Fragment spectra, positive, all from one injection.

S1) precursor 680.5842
strong (>30%): 383.315 [C23H43O4+] 407.314 [C25H43O4+] 575.501 [C37H67O4+]
medium (5-30%): 263.237 [C18H31O+] 379.284 [C23H39O4+] 381.300 [C23H41O4+] 384.319 408.318 521.454 [C33H61O4+] 576.507
Result: Ion C41H78NO6+, likely [M+NH4]+ of C41H74O6; structure open. (p = 0.97).

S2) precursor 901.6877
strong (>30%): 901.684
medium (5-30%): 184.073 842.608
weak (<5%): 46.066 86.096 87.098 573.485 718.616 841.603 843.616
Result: No confident match or formula.

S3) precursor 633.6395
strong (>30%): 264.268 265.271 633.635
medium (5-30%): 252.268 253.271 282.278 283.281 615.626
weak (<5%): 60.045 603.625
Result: Not annotated.

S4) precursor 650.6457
strong (>30%): 264.269 [C18H34N+] 632.633 [C42H82NO2+]
medium (5-30%): 236.236 [C16H30N+] 250.253 [C17H32N+] 252.268 [C17H34N+] 265.271 282.278 614.622 [C42H80NO+] 633.640 642.393
Result: Lipid: Cer 18:1;O2/24:0 (C42H83NO3, [M+H]+). Double-bond positions are not determined.

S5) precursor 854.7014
strong (>30%): 184.073 [C5H15NO4P+] 854.698 [C50H97NO7P+ precursor]
weak (<5%): 86.097 185.077
Result: Lipid: PC O-42:3 (C50H96NO7P, [M+H]+).

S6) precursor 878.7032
strong (>30%): 184.073 [C5H15NO4P+] 878.698 [C52H97NO7P+ precursor]
medium (5-30%): 277.216 [C18H29O2+] 439.341 533.419 549.485 [C35H65O4+] 561.451 587.464 615.499 843.705
Result: Lipid: PC O-44:5 (C52H96NO7P, [M+H]+).

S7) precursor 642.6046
strong (>30%): 341.305 [C21H41O3+] 607.565 [C39H75O4+]
medium (5-30%): 342.307 608.568
weak (<5%): 57.070 71.085 95.084 267.266 313.272 369.337
Result: [M+NH4]+ of DG 18:0_18:0, C39H76O5 (rule-based lipid annotation).

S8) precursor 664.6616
strong (>30%): 278.284 [C19H36N+] 646.649 [C43H84NO2+]
medium (5-30%): 266.282 279.286 296.295 [C19H38NO+] 628.638 [C43H82NO+] 647.652
weak (<5%): 264.267 616.638 [C42H82NO+] 629.637
Result: Ion C43H86NO3+, likely [M+H]+ of C43H85NO3; structure open. (p = 0.96).

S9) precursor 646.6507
strong (>30%): 278.284 [C19H36N+] 646.648 [C43H84NO2+ precursor]
medium (5-30%): 266.284 [C18H36N+] 279.288 296.296 628.637 [C43H82NO+]
weak (<5%): 57.070 97.102 264.267 [C18H34N+] 616.637
Result: The ion is C43H84NO2+. (p = 0.99) May be an in-source fragment of S8.

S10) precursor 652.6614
strong (>30%): 634.647 [C42H84NO2+] 652.658 [C42H86NO3+ precursor]
medium (5-30%): 266.283 284.294 [C18H38NO+] 302.304 [C18H40NO2+] 368.388 [C24H50NO+] 635.651
weak (<5%): 285.298 369.391 616.632
Result: Cer 42:0;O2, C42H85NO3, [M+H]+ (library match).

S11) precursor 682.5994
strong (>30%): 383.315 [C23H43O4+] 465.393 [C29H53O4+] 493.425 [C31H57O4+] 521.456 [C33H61O4+]
medium (5-30%): 409.332 411.347 [C25H47O4+] 437.361 [C27H49O4+] 439.376 [C27H51O4+] 466.396 522.462
Result: Level 3: TG 38:1 | C41H76O6 | [M+NH4]+.

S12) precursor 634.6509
strong (>30%): 266.284 [C18H36N+] 616.638 [C42H82NO+] 634.648 [C42H84NO2+ precursor]
medium (5-30%): 267.287 284.294 [C18H38NO+] 368.388 [C24H50NO+] 617.643
weak (<5%): 44.050 [C2H6N+] 97.102 369.394
Result: The ion is C42H84NO2+. (p = 1.00).

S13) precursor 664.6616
strong (>30%): 264.269 [C18H34N+] 646.649 [C43H84NO2+]
medium (5-30%): 252.269 265.274 282.279 [C18H36NO+] 628.638 [C43H82NO+] 647.653
weak (<5%): 46.065 [C2H8N+] 250.252 [C17H32N+] 616.635
Result: [M+H]+ of Cer 18:1;O2/25:0, C43H85NO3 (rule-based lipid annotation).

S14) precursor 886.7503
strong (>30%): 851.709 [C55H95O6+]
medium (5-30%): 46.065 243.210 [C18H27+] 261.220 571.469 573.488 [C37H65O4+] 597.486 [C39H65O4+] 852.713
weak (<5%): 259.205 [C18H27O+] 598.486
Result: Ion C55H100NO7+, likely [M+NH4]+ of C55H96O7; structure open. (p = 0.94).

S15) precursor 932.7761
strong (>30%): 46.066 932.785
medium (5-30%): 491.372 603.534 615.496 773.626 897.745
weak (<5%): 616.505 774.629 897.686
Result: Unknown.

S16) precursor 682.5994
strong (>30%): 383.315 [C23H43O4+] 409.331 [C25H45O4+] 577.518 [C37H69O4+]
medium (5-30%): 384.319 410.333 578.523
weak (<5%): 71.049 95.085 265.251 [C18H33O+] 682.599 [C41H80NO6+ precursor]
Result: Ion C41H80NO6+, likely [M+NH4]+ of C41H76O6; structure open. (p = 0.99).

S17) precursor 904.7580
strong (>30%): 46.066 491.373 [C30H51O5+] 531.403 [C33H55O5+] 575.502 [C37H67O4+] 613.482 869.722 [C55H97O7+]
medium (5-30%): 467.370 507.406 [C31H55O5+] 589.480 851.705
Result: The ion is C55H102NO8+. (p = 0.92).

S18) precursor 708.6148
strong (>30%): 411.346 [C25H47O4+] 491.409 [C31H55O4+] 519.440 [C33H59O4+]
medium (5-30%): 263.236 [C18H31O+] 409.331 [C25H45O4+] 412.348 463.378 [C29H51O4+] 492.410 520.444 547.471 [C35H63O4+]
Result: Level 3: TG 40:2 | C43H78O6 | [M+NH4]+.

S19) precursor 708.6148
strong (>30%): 409.331 [C25H45O4+] 411.346 [C25H47O4+] 435.347 [C27H47O4+] 575.502 [C37H67O4+]
medium (5-30%): 71.086 [C5H11+] 412.351 436.349 576.507 603.536 [C39H71O4+] 708.610 [C43H82NO6+ precursor]
Result: Level 3: TG 40:2 | C43H78O6 | [M+NH4]+.

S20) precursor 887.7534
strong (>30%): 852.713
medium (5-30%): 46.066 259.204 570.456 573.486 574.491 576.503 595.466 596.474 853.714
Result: No annotation.

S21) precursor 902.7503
strong (>30%): 293.211 [C18H29O3+] 575.503 [C37H67O4+] 603.460 [C37H63O6+] 605.475 [C37H65O6+] 629.477 [C39H65O6+] 631.492 [C39H67O6+]
medium (5-30%): 46.065 576.506 606.479 630.478
Result: The ion is C55H100NO8+. Likely class: Glycerolipids. (p = 0.98).

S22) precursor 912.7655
strong (>30%): 877.727 [C57H97O6+]
medium (5-30%): 261.221 [C18H29O+] 595.471 [C39H63O4+] 597.487 [C39H65O4+] 599.502 [C39H67O4+] 878.728
weak (<5%): 259.206 [C18H27O+] 598.489 601.517 [C39H69O4+] 859.714
Result: C57H98O7, [M+NH4]+: TG 54:6;O or an isomer (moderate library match).

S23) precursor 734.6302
strong (>30%): 435.347 [C27H47O4+] 437.362 [C27H49O4+] 439.378 [C27H51O4+] 489.392 [C31H53O4+] 517.425 [C33H57O4+] 601.518 [C39H69O4+]
medium (5-30%): 261.221 [C18H29O+] 438.364 440.382 545.457 [C35H61O4+]
Result: Level 3: TG 42:3 | C45H80O6 | [M+NH4]+.

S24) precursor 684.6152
strong (>30%): 439.378 [C27H51O4+] 467.409 [C29H55O4+]
medium (5-30%): 440.381 468.412
weak (<5%): 57.070 95.085 183.174 [C12H23O+] 495.438
Result: triacylglycerol; TG 38:0; C41H78O6; [M+NH4]+.

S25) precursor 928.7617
strong (>30%): 601.517 [C39H69O4+] 629.477 [C39H65O6+] 631.492 [C39H67O6+]
medium (5-30%): 293.211 [C18H29O3+] 602.521 630.480 632.495 893.716 928.749 [C57H102NO8+ precursor]
weak (<5%): 911.731 [C57H99O8+]
Result: Ion C57H102NO8+, likely [M+NH4]+ of C57H98O8; structure open. (p = 0.90).

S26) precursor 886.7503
strong (>30%): 46.065 259.205 [C18H27O+] 549.485 575.503 [C37H67O4+] 851.711 [C55H95O6+]
medium (5-30%): 241.195 [C18H25+] 285.221 [C20H29O+] 595.472 852.712 886.744 [C55H100NO7+ precursor]
Result: The ion is C55H100NO7+. Likely class: Glycerolipids. (p = 0.93).

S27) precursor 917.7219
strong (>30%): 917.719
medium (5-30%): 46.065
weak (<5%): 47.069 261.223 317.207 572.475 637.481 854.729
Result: No confident match or formula.

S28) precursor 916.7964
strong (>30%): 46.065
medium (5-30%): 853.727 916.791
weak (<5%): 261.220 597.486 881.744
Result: Not annotated.

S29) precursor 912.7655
strong (>30%): 877.726 [C57H97O6+]
medium (5-30%): 46.066 241.195 [C18H25+] 259.204 [C18H27O+] 575.502 [C37H67O4+] 576.503 595.469 597.486 [C39H65O4+] 601.517 [C39H69O4+] 878.729
Result: The ion is C57H102NO7+. (p = 0.96).

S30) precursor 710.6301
strong (>30%): 411.347 [C25H47O4+] 493.425 [C31H57O4+] 521.455 [C33H61O4+]
medium (5-30%): 46.065 437.361 [C27H49O4+] 439.378 [C27H51O4+] 465.393 [C29H53O4+] 467.409 [C29H55O4+] 494.426 522.462
Result: The ion is C43H84NO6+. (p = 1.00).

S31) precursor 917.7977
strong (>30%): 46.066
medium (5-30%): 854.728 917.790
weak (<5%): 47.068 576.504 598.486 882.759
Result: Not annotated.

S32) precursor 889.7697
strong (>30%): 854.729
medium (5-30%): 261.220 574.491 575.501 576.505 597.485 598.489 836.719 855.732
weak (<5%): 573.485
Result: No annotation.

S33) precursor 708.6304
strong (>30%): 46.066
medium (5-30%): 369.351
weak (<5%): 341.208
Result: No confident match or formula.

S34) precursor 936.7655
strong (>30%): 575.503 [C37H67O4+] 901.725
medium (5-30%): 283.203 [C18H28NaO+] 309.222 [C22H29O+] 576.505 599.507 601.518 621.487 645.487 902.730
Result: The ion is C57H103NNaO7+. This ion alone may not settle the call. (p = 0.96).

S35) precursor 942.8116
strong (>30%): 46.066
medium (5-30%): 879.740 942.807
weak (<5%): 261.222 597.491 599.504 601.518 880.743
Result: Not annotated.

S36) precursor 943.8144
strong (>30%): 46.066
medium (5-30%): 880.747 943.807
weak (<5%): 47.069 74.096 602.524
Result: Not annotated.

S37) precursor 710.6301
strong (>30%): 411.346 [C25H47O4+] 437.362 [C27H49O4+] 577.517 [C37H69O4+]
medium (5-30%): 46.066 [C2H8N+] 74.096 [C4H12N+] 99.081 [C6H11O+] 369.352 [C27H45+] 412.349 438.367 578.523
Result: [M+NH4]+ of TG 40:1, C43H80O6 (rule-based lipid annotation).

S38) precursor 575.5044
strong (>30%): 575.503 [C37H67O4+ precursor]
medium (5-30%): 57.070 [C4H9+] 67.055 [C5H7+] 71.086 [C5H11+] 81.070 [C6H9+] 85.101 [C6H13+] 95.085 [C7H11+] 109.101 [C8H13+] 123.116 [C9H15+] 263.237 [C18H31O+]
Result: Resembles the [M+H-H2O]+ spectrum of DG 34:1 (m/z 577.5190); the precursor differs by -H2. Ion formula C37H67O4+. The link is tentative.

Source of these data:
Sample origin: Homo sapiens
Mass spectrometer: 6545 Q-TOF LC/MS
Dose: 30 uL injection
Project: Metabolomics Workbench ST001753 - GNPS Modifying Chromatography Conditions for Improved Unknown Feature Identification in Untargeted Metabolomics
